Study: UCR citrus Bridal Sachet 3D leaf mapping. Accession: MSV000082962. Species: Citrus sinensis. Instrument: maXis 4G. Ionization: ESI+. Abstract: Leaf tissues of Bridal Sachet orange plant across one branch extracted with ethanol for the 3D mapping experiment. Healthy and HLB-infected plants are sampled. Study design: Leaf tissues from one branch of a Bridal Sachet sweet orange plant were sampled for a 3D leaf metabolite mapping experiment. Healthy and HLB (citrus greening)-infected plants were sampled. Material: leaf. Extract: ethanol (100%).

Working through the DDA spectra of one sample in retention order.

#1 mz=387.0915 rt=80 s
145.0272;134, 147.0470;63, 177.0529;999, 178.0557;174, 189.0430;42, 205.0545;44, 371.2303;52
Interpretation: C16H19O11+; most likely C16H18O11 as [M+H]+. No structure assigned. Confidence 0.91.
Chance of each structure for C16H18O11 [M+H]+: O-Feruloylgalactaric acid, COc1cc(C=CC(=O)OC(C(=O)O)C(O)C(O)C(O)C(=O)O)ccc1O (0.30); something else (0.70)
Annotated peaks: 177.0529 C10H9O3+; 145.0272 C9H5O2+

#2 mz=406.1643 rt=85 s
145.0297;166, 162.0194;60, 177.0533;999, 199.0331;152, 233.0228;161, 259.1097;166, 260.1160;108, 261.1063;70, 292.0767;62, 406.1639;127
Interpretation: Ion formula C24H24NO5+; adduct and structure open. Confidence 0.93.
Annotated peaks: 406.1639 C24H24NO5+ (precursor); 259.1097 C19H15O+; 177.0533 C10H9O3+

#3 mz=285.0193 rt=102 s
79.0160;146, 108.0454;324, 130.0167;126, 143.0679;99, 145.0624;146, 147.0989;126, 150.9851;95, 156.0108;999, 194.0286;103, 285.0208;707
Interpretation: Sulfaclozine, Nc1ccc(S(=O)(=O)Nc2cncc(Cl)n2)cc1 or a close isomer (C10H9ClN4O2S, [M+H]+). Likely class: Benzene and substituted derivatives. Confidence 0.93.
Chance of each structure for C10H9ClN4O2S [M+H]+: Sulfaclozine, Nc1ccc(S(=O)(=O)Nc2cncc(Cl)n2)cc1 (0.43); Sulfachloropyridazine, Nc1ccc(S(=O)(=O)Nc2ccc(Cl)nn2)cc1 (0.32); something else (0.25)
Annotated peaks: 285.0208 C10H10ClN4O2S+ (precursor); 156.0108 C6H6NO2S+; 130.0167 C4H5ClN3+

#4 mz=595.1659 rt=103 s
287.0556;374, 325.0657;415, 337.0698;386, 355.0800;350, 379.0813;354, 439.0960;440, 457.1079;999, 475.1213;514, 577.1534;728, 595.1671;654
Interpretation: Ion formula C27H31O15+; adduct and structure open. Confidence 0.99.
Annotated peaks: 595.1671 C27H31O15+ (precursor); 577.1534 C27H29O14+; 475.1213 C23H23O11+; 457.1079 C23H21O10+; 355.0800 C19H15O7+; 337.0698 C19H13O6+; 287.0556 C15H11O6+

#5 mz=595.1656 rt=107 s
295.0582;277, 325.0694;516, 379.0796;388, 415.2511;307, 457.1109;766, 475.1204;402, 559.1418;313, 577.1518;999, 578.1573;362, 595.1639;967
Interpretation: [M+H]+, C27H30O15, C1(CO)OC(c2c(O)c(C3OC(CO)C(O)C(O)C3O)c(O)c3c(=O)cc(-c4ccc(O)cc4)oc23)C(O)C(O)C1O, Vicenin 2 [level 2].
Annotated peaks: 595.1639 C27H31O15+ (precursor); 577.1518 C27H29O14+; 559.1418 C27H27O13+; 475.1204 C23H23O11+; 457.1109 C23H21O10+; 325.0694 C18H13O6+; 295.0582 C17H11O5+

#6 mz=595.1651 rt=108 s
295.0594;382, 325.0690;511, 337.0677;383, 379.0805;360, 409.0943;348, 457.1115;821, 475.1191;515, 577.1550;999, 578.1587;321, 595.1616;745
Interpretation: Vicenin 2, C27H30O15, [M+H]+, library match (level 2). SMILES O=c1cc(-c2ccc(O)cc2)oc2c(C3OC(CO)C(O)C(O)C3O)c(O)c(C3OC(CO)C(O)C(O)C3O)c(O)c12. (Phenylpropanoids and polyketides / Flavonoids).
Annotated peaks: 595.1616 C27H31O15+ (precursor); 577.1550 C27H29O14+; 475.1191 C23H23O11+; 457.1115 C23H21O10+; 409.0943 C15H21O13+; 337.0677 C19H13O6+; 325.0690 C18H13O6+; 295.0594 C17H11O5+

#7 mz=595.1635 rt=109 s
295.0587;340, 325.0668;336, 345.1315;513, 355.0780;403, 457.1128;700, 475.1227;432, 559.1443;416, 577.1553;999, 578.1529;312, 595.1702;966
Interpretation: [M+H]+ of C27H30O15. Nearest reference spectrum Vicenin 2, O=c1cc(-c2ccc(O)cc2)oc2c(C3OC(CO)C(O)C(O)C3O)c(O)c(C3OC(CO)C(O)C(O)C3O)c(O)c12; the fit is partial, so an isomer is as likely. (Phenylpropanoids and polyketides / Flavonoids).
Annotated peaks: 595.1702 C27H31O15+ (precursor); 577.1553 C27H29O14+; 559.1443 C27H27O13+; 475.1227 C23H23O11+; 355.0780 C19H15O7+; 325.0668 C18H13O6+; 295.0587 C17H11O5+

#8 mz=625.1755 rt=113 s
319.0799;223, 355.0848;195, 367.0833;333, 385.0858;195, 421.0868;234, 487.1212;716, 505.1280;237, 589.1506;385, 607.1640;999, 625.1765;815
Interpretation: Ion formula C28H33O16+; adduct and structure open. Confidence 0.99.
Annotated peaks: 625.1765 C28H33O16+ (precursor); 607.1640 C28H31O15+; 589.1506 C28H29O14+; 505.1280 C24H25O12+; 487.1212 C24H23O11+; 355.0848 C12H19O12+; 319.0799 C16H15O7+

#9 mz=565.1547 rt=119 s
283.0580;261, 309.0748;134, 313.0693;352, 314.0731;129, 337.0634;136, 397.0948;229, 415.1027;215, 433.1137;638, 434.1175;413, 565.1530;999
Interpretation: C26H29O14+; most likely C26H28O14 as [M+H]+. No structure assigned. Confidence 0.99.
Annotated peaks: 565.1530 C26H29O14+ (precursor); 433.1137 C21H21O10+; 397.0948 C14H21O13+; 313.0693 C17H13O6+; 309.0748 C18H13O5+; 283.0580 C16H11O5+

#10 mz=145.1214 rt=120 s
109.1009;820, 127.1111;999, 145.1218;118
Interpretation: C8H17O2+; most likely C8H16O2 as [M+H]+. No structure assigned. Confidence 0.98.
Annotated peaks: 145.1218 C8H17O2+ (precursor); 127.1111 C8H15O+; 109.1009 C8H13+

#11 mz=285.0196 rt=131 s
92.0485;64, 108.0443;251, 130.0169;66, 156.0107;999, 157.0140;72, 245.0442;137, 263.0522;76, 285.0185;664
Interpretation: Tentative: Sulfachloropyridazine (C10H9ClN4O2S, [M+H]+), Clc1ccc(NS(=O)(=O)c2ccc(N)cc2)nn1, or a close isomer. The spectrum does not separate it from Sulfaclozine (Nc1ccc(S(=O)(=O)Nc2cncc(Cl)n2)cc1). Belongs to Benzenoids / Benzene and substituted derivatives.
Annotated peaks: 285.0185 C10H10ClN4O2S+ (precursor); 156.0107 C6H6NO2S+; 130.0169 C4H5ClN3+; 108.0443 C6H6NO+; 92.0485 C6H6N+

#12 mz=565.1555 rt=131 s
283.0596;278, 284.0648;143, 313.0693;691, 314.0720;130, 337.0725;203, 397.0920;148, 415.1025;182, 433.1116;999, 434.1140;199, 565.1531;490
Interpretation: Ion formula C26H29O14+; adduct and structure open. Likely class: Flavonoids. Confidence 1.00.
Annotated peaks: 565.1531 C26H29O14+ (precursor); 433.1116 C21H21O10+; 415.1025 C21H19O9+; 397.0920 C21H17O8+; 313.0693 C17H13O6+; 283.0596 C16H11O5+

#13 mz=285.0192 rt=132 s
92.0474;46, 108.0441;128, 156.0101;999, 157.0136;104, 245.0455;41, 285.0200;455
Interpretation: C10H9ClN4O2S, seen as [M+H]+; assigned to Sulfachloropyridazine, Nc1ccc(S(=O)(=O)Nc2ccc(Cl)nn2)cc1. Likely class: Benzene and substituted derivatives. Confidence 0.90.
Chance of each structure for C10H9ClN4O2S [M+H]+: Sulfachloropyridazine, Nc1ccc(S(=O)(=O)Nc2ccc(Cl)nn2)cc1 (0.90); Sulfaclozine, Nc1ccc(S(=O)(=O)Nc2cncc(Cl)n2)cc1 (0.04); something else (0.06)
Annotated peaks: 285.0200 C10H10ClN4O2S+ (precursor); 156.0101 C6H6NO2S+ (*S(=O)(=O)c1ccc(N)cc1); 108.0441 C6H6NO+

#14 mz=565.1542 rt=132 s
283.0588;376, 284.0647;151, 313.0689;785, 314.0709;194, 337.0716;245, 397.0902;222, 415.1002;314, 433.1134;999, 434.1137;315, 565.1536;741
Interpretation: Ion formula C26H29O14+; adduct and structure open. Likely class: Flavonoids. Confidence 1.00.
Annotated peaks: 565.1536 C26H29O14+ (precursor); 433.1134 C21H21O10+; 415.1002 C21H19O9+; 397.0902 C21H17O8+; 337.0716 C19H13O6+; 313.0689 C17H13O6+; 283.0588 C16H11O5+

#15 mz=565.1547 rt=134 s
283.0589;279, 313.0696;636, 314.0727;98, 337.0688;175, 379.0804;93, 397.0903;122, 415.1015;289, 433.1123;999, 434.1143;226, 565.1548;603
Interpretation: Ion formula C26H29O14+; adduct and structure open. Likely class: Flavonoids. Confidence 1.00.
Annotated peaks: 565.1548 C26H29O14+ (precursor); 433.1123 C21H21O10+; 415.1015 C21H19O9+; 397.0903 C21H17O8+; 337.0688 C19H13O6+; 313.0696 C17H13O6+; 283.0589 C16H11O5+

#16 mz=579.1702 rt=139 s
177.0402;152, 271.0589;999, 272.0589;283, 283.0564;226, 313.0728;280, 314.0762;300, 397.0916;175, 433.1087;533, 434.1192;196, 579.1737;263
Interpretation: C27H31O14+; most likely C27H30O14 as [M+H]+. No structure assigned. Confidence 0.94.
Annotated peaks: 579.1737 C27H31O14+ (precursor); 433.1087 C21H21O10+; 397.0916 C21H17O8+; 313.0728 C10H17O11+; 283.0564 C16H11O5+; 271.0589 C15H11O5+; 177.0402 C6H9O6+

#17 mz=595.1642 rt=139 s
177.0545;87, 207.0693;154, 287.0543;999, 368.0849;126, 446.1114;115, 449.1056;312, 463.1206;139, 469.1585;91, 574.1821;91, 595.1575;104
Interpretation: Ion formula C27H31O15+; adduct and structure open. Confidence 0.98.
Annotated peaks: 595.1575 C27H31O15+ (precursor); 463.1206 C22H23O11+; 449.1056 C21H21O11+; 287.0543 C15H11O6+; 177.0545 C10H9O3+

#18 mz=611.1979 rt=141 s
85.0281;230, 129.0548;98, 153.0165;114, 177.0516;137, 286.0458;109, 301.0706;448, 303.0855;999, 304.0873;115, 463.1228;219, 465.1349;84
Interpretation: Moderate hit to Hesperidin, COc1ccc(C2CC(=O)c3c(O)cc(OC4OC(COC5OC(C)C(O)C(O)C5O)C(O)C(O)C4O)cc3O2)cc1O; C28H34O15 as [M+H]+. The formula is firmer than the structure. The spectrum does not separate it from Neohesperidin (COc1ccc(C2CC(=O)c3c(O)cc(OC4OC(CO)C(O)C(O)C4OC4OC(C)C(O)C(O)C4O)cc3O2)cc1O). (Phenylpropanoids and polyketides / Flavonoids).
Annotated peaks: 303.0855 C16H15O6+; 301.0706 C16H13O6+; 153.0165 C7H5O4+; 129.0548 C6H9O3+; 85.0281 C4H5O2+

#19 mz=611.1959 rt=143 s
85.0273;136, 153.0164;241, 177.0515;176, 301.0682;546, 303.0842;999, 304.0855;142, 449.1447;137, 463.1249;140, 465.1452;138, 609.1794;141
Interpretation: Formula C28H34O15, ion [M+H]+. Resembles Hesperidin (COc1ccc(C2CC(=O)c3c(O)cc(OC4OC(COC5OC(C)C(O)C(O)C5O)C(O)C(O)C4O)cc3O2)cc1O) but not peak for peak; possibly an isomer. Alternative with the same formula: Neohesperidin (COc1ccc(C2CC(=O)c3c(O)cc(OC4OC(CO)C(O)C(O)C4OC4OC(C)C(O)C(O)C4O)cc3O2)cc1O). (Phenylpropanoids and polyketides / Flavonoids).
Annotated peaks: 449.1447 C22H25O10+; 303.0842 C16H15O6+; 301.0682 C16H13O6+; 153.0164 C7H5O4+; 85.0273 C4H5O2+

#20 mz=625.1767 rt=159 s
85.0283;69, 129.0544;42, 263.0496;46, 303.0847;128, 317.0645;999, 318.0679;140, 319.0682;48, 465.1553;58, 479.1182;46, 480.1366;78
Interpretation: Ion formula C28H33O16+; adduct and structure open. Likely class: Flavonoids. Confidence 1.00.
Annotated peaks: 479.1182 C22H23O12+; 317.0645 C16H13O7+; 303.0847 C16H15O6+; 129.0544 C6H9O3+; 85.0283 C4H5O2+

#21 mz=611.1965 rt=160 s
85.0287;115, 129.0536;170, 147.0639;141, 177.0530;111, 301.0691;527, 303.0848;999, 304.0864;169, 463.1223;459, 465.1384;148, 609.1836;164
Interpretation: Level 3: C28H34O15 | [M+H]+ | Hesperidin or isomer | COc1ccc(C2CC(=O)c3c(O)cc(OC4OC(COC5OC(C)C(O)C(O)C5O)C(O)C(O)C4O)cc3O2)cc1O Alternative with the same formula: Neohesperidin (COc1ccc(C2CC(=O)c3c(O)cc(OC4OC(CO)C(O)C(O)C4OC4OC(C)C(O)C(O)C4O)cc3O2)cc1O). Class: Flavonoids.
Annotated peaks: 465.1384 C22H25O11+; 303.0848 C16H15O6+; 301.0691 C16H13O6+; 177.0530 C10H9O3+; 129.0536 C6H9O3+; 85.0287 C4H5O2+

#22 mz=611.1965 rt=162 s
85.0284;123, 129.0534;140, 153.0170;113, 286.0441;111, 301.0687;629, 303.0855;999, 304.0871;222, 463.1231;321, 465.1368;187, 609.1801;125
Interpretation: Tentative: Hesperidin (C28H34O15, [M+H]+), COc1ccc(C2CC(=O)c3c(O)cc(OC4OC(COC5OC(C)C(O)C(O)C5O)C(O)C(O)C4O)cc3O2)cc1O, or a close isomer. Ambiguous: Neohesperidin (COc1ccc(C2CC(=O)c3c(O)cc(OC4OC(CO)C(O)C(O)C4OC4OC(C)C(O)C(O)C4O)cc3O2)cc1O) fits too. Class: Phenylpropanoids and polyketides > Flavonoids.
Annotated peaks: 303.0855 C16H15O6+; 301.0687 C16H13O6+; 153.0170 C7H5O4+; 129.0534 C6H9O3+; 85.0284 C4H5O2+

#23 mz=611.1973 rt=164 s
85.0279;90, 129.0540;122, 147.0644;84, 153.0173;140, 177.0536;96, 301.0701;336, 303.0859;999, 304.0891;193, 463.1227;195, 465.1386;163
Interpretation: [M+H]+ of C28H34O15. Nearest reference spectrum Hesperidin, COc1ccc(C2CC(=O)c3c(O)cc(OC4OC(COC5OC(C)C(O)C(O)C5O)C(O)C(O)C4O)cc3O2)cc1O; the fit is partial, so an isomer is as likely. The spectrum does not separate it from Neohesperidin (COc1ccc(C2CC(=O)c3c(O)cc(OC4OC(CO)C(O)C(O)C4OC4OC(C)C(O)C(O)C4O)cc3O2)cc1O).
Annotated peaks: 465.1386 C22H25O11+; 303.0859 C16H15O6+; 301.0701 C16H13O6+; 177.0536 C10H9O3+; 153.0173 C7H5O4+; 129.0540 C6H9O3+; 85.0279 C4H5O2+

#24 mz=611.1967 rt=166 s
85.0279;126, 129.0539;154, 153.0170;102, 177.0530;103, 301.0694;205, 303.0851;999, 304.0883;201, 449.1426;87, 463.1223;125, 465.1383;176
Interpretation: Formula C28H34O15, ion [M+H]+. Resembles Hesperidin (COc1ccc(C2CC(=O)c3c(O)cc(OC4OC(COC5OC(C)C(O)C(O)C5O)C(O)C(O)C4O)cc3O2)cc1O) but not peak for peak; possibly an isomer. The isomer Neohesperidin (COc1ccc(C2CC(=O)c3c(O)cc(OC4OC(CO)C(O)C(O)C4OC4OC(C)C(O)C(O)C4O)cc3O2)cc1O) fits about as well.
Annotated peaks: 465.1383 C22H25O11+; 449.1426 C22H25O10+; 303.0851 C16H15O6+; 177.0530 C10H9O3+; 153.0170 C7H5O4+; 129.0539 C6H9O3+; 85.0279 C4H5O2+

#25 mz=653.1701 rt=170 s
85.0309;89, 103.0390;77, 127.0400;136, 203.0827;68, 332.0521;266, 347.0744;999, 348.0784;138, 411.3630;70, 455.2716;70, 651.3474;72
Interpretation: Ion formula C29H33O17+; adduct and structure open. Likely class: Flavonoids. Confidence 0.94.
Annotated peaks: 347.0744 C17H15O8+; 127.0400 C6H7O3+; 103.0390 C4H7O3+

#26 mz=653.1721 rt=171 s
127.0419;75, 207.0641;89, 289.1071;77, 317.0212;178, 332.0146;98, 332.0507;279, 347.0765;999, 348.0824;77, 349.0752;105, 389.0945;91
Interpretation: Ion formula C29H33O17+; adduct and structure open. Confidence 0.90.
Annotated peaks: 389.0945 C12H21O14+; 349.0752 C13H17O11+; 347.0765 C17H15O8+; 289.1071 C16H17O5+; 207.0641 C11H11O4+

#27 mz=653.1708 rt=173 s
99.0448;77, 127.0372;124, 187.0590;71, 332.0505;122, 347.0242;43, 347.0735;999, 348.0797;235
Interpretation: C29H33O17+; most likely C29H32O17 as [M+H]+. No structure assigned. Confidence 0.94.
Chance of each structure for C29H32O17 [M+H]+: COc1cc(-c2oc3c(OC)c(O)cc(O)c3c(=O)c2OC2OC(COC(=O)CC(C)(O)CC(=O)O)C(O)C(O)C2O)ccc1O (0.29); COc1cc(-c2oc3cc(O)c(OC)c(O)c3c(=O)c2OC2OC(COC(=O)CC(C)(O)CC(=O)O)C(O)C(O)C2O)ccc1O (in silico) (0.07); something else (0.64)
Annotated peaks: 347.0735 C17H15O8+; 347.0242 C12H11O12+; 187.0590 C8H11O5+; 127.0372 C6H7O3+; 99.0448 C5H7O2+

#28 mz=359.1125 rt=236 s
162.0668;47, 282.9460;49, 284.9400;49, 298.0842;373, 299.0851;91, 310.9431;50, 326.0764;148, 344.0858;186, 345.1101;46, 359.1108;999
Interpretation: C19H19O7+; most likely C19H18O7 as [M+H]+. No structure assigned. Likely class: Flavonoids. Confidence 0.91.
Chance of each structure for C19H18O7 [M+H]+: COc1cc(OC)c2c(=O)c(O)c(-c3ccc(OC)c(OC)c3)oc2c1 (0.24); 8-Hydroxy-5,7,3',4'-tetramethoxy-4-phenylcoumarin, COc1ccc(-c2cc(=O)oc3c(O)c(OC)cc(OC)c23)cc1OC (0.05); 3'-Hydroxy-4',5',7,8-tetramethoxyflavone, COc1cc(-c2cc(=O)c3ccc(OC)c(OC)c3o2)cc(O)c1OC (0.04); something else (0.67)

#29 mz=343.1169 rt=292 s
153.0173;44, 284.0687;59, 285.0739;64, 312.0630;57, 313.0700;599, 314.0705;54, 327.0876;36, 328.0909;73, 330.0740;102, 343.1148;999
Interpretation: [M+H]+ of C19H18O6. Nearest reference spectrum 6-Demethoxytangeretin, COc1ccc(-c2cc(=O)c3c(OC)cc(OC)c(OC)c3o2)cc1; the fit is partial, so an isomer is as likely. Belongs to Phenylpropanoids and polyketides > Flavonoids.
Annotated peaks: 343.1148 C19H19O6+ (precursor); 327.0876 C18H15O6+; 313.0700 C17H13O6+; 285.0739 C16H13O5+; 153.0173 C7H5O4+

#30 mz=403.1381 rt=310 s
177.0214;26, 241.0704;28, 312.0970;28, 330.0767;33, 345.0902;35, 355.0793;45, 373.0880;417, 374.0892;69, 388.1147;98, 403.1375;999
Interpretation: C21H23O8+; most likely C21H22O8 as [M+H]+. No structure assigned. Likely class: Flavonoids. Confidence 0.99.
Chance of each structure for C21H22O8 [M+H]+: Nobiletin, COc1ccc(-c2cc(=O)c3c(OC)c(OC)c(OC)c(OC)c3o2)cc1OC (0.10); COc1ccc(OC)c(-c2cc(=O)c3c(OC)c(OC)c(OC)c(OC)c3o2)c1 (0.06); Hexamethylquercetagetin, COc1ccc(-c2oc3cc(OC)c(OC)c(OC)c3c(=O)c2OC)cc1OC (0.05); something else (0.79)
Annotated peaks: 403.1375 C21H23O8+ (precursor); 373.0880 C19H17O8+; 355.0793 C19H15O7+; 241.0704 C11H13O6+

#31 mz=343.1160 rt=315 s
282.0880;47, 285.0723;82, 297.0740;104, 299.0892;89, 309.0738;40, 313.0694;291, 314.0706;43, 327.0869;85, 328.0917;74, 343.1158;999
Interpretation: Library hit: Scutellarein tetramethyl ether; C19H18O6; [M+H]+; COc1ccc(-c2cc(=O)c3c(OC)c(OC)c(OC)cc3o2)cc1.
Annotated peaks: 343.1158 C19H19O6+ (precursor); 327.0869 C18H15O6+; 313.0694 C17H13O6+; 309.0738 C18H13O5+; 299.0892 C17H15O5+; 297.0740 C17H13O5+; 285.0723 C16H13O5+

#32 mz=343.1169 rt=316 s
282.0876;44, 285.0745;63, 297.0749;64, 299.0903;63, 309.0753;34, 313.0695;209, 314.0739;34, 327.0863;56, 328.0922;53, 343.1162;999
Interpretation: Scutellarein tetramethyl ether, C19H18O6, [M+H]+, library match (level 2). SMILES COc1ccc(-c2cc(=O)c3c(OC)c(OC)c(OC)cc3o2)cc1. Compound class: Flavonoids.
Annotated peaks: 343.1162 C19H19O6+ (precursor); 327.0863 C18H15O6+; 313.0695 C17H13O6+; 309.0753 C18H13O5+; 299.0903 C17H15O5+; 297.0749 C17H13O5+; 285.0745 C16H13O5+

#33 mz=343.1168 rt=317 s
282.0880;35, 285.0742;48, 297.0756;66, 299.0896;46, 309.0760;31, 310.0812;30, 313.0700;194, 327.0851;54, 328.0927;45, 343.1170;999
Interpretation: Scutellarein tetramethyl ether, C19H18O6, [M+H]+, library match (level 2). SMILES COc1ccc(-c2cc(=O)c3c(OC)c(OC)c(OC)cc3o2)cc1. Class: Phenylpropanoids and polyketides / Flavonoids.
Annotated peaks: 343.1170 C19H19O6+ (precursor); 327.0851 C18H15O6+; 313.0700 C17H13O6+; 309.0760 C18H13O5+; 299.0896 C17H15O5+; 297.0756 C17H13O5+; 285.0742 C16H13O5+

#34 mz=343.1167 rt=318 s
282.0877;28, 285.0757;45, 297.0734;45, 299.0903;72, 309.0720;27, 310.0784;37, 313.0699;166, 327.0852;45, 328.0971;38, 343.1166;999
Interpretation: Neutral formula C19H18O6 ([M+H]+); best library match Scutellarein tetramethyl ether, SMILES COc1ccc(-c2cc(=O)c3c(OC)c(OC)c(OC)cc3o2)cc1. (Phenylpropanoids and polyketides / Flavonoids).
Annotated peaks: 343.1166 C19H19O6+ (precursor); 327.0852 C18H15O6+; 313.0699 C17H13O6+; 299.0903 C17H15O5+; 297.0734 C17H13O5+; 285.0757 C16H13O5+

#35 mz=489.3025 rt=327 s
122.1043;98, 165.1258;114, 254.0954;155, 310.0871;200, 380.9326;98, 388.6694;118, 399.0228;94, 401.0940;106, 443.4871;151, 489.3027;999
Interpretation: Not annotated.

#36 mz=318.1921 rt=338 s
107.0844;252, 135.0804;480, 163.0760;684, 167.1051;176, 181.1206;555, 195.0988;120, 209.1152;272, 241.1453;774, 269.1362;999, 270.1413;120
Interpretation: C15H28NO6+; most likely C15H24O6 as [M+NH4]+. No structure assigned. Confidence 0.93.
Annotated peaks: 269.1362 C14H21O5+; 209.1152 C12H17O3+; 181.1206 C11H17O2+; 167.1051 C10H15O2+; 163.0760 C10H11O2+; 135.0804 C9H11O+; 107.0844 C8H11+

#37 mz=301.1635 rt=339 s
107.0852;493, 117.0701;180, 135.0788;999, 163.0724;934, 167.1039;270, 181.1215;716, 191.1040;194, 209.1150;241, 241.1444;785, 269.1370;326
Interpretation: C15H25O6+; most likely C15H24O6 as [M+H]+. No structure assigned. Confidence 0.95.
Annotated peaks: 269.1370 C14H21O5+; 241.1444 C13H21O4+; 209.1150 C12H17O3+; 181.1215 C11H17O2+; 135.0788 C9H11O+; 117.0701 C9H9+; 107.0852 C8H11+

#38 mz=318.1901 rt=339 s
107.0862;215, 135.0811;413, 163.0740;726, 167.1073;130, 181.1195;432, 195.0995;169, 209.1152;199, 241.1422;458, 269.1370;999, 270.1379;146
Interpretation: C15H28NO6+; most likely C15H24O6 as [M+NH4]+. No structure assigned. Confidence 0.95.
Annotated peaks: 269.1370 C14H21O5+; 241.1422 C13H21O4+; 209.1152 C12H17O3+; 167.1073 C10H15O2+; 163.0740 C10H11O2+; 135.0811 C9H11O+; 107.0862 C8H11+
